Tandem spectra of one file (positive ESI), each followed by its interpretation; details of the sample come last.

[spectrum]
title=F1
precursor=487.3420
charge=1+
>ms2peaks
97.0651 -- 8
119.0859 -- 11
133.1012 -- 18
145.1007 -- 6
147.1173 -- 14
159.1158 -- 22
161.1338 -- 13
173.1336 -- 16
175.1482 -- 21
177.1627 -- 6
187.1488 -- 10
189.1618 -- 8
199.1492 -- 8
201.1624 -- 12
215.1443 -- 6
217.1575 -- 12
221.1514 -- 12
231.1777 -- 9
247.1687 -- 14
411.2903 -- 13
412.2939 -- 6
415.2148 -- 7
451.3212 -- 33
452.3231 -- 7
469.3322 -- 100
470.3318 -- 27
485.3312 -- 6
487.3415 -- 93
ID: Composition C30H47O5+; not identified further. (p = 1.00). Eluted at 366 s.
Ranked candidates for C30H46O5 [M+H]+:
- Quillaic acid, CC1(C)CCC2(C(=O)O)C(O)CC3(C)C(=CCC4C5(C)CCC(O)C(C)(C=O)C5CCC43C)C2C1: 7%
- actinidic acid, C=C1CCC2(C(=O)O)CCC3(C)C(=CCC4C5(C)CC(O)C(O)C(C)(CO)C5CCC43C)C2C1C: 5%
- C=C(C)C1C(O)CC2C3(C)CCC(C(C)CCC=C(C)C(=O)O)C3(C)CCC23CC13CCC(=O)O: 5%
- something else: 83%

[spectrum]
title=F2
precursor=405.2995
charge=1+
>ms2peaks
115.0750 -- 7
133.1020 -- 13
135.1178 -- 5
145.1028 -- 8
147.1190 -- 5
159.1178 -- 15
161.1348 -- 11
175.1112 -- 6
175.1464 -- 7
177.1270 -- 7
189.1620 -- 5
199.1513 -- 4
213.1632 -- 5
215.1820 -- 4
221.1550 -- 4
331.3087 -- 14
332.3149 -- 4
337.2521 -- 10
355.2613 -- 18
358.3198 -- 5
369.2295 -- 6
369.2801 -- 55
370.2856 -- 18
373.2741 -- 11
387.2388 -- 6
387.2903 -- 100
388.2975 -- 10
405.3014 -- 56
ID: C25H41O4+; most likely C25H40O4 as [M+H]+. No structure assigned. Class: Steroids and steroid derivatives. (p = 0.93). Eluted at 370 s.

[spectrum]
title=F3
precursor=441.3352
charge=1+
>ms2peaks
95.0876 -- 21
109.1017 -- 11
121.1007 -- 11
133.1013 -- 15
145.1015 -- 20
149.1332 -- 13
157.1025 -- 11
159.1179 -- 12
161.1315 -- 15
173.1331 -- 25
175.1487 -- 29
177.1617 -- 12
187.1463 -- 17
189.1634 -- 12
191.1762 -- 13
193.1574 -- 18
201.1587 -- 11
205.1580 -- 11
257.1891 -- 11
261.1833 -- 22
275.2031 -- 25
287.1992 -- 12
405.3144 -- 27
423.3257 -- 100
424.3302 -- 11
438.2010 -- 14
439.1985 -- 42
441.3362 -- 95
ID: Composition C29H45O3+; not identified further. (p = 0.92). Eluted at 364 s.

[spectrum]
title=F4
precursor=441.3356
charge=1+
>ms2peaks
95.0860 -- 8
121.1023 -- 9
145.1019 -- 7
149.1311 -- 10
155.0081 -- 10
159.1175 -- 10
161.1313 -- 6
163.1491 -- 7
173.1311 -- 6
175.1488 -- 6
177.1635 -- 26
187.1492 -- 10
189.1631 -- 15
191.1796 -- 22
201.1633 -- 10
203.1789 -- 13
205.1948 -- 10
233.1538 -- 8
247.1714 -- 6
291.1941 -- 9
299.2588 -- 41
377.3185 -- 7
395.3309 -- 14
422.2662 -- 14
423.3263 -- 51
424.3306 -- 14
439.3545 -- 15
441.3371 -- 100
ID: Composition C29H45O3+; not identified further. (p = 0.99). Eluted at 403 s.

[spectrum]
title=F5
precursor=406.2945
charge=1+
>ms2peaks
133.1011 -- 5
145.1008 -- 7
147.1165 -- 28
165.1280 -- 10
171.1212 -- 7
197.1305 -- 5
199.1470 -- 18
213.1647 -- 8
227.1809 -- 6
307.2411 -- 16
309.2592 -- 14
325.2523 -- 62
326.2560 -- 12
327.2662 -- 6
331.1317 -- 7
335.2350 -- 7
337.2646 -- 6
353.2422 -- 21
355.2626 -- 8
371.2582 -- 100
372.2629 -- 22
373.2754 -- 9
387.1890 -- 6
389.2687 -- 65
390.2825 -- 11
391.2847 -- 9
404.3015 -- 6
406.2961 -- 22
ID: C24H40NO4+; most likely C24H36O4 as [M+NH4]+. No structure assigned. Class: Steroids and steroid derivatives. (p = 0.94). Eluted at 361 s.
Ranked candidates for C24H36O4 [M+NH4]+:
- 3,12-Diketocholanic acid, CC(CCC(=O)O)C1CCC2C3CCC4CC(=O)CCC4(C)C3CC(=O)C12C: 45%
- 3,7-Diketocholanic acid, CC(CCC(=O)O)C1CCC2C3C(=O)CC4CC(=O)CCC4(C)C3CCC12C: 7%
- something else: 48%

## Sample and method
Source: Mus musculus
MS platform: maXis
Preparation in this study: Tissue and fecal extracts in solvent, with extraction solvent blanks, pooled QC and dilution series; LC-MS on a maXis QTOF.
Treatment: saline control
Material: cecum
Project: CalTech murine model autism study
